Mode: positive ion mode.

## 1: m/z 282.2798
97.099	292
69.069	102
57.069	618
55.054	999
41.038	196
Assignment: Ion formula C18H36NO+; adduct and structure open. Retention 524 s.
Peak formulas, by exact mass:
  69.069 C5H9+
  57.069 C4H9+
  55.054 C4H7+
  41.038 C3H5+

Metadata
MS platform: 6545 Q-TOF LC/MS
Run type: blank
Study: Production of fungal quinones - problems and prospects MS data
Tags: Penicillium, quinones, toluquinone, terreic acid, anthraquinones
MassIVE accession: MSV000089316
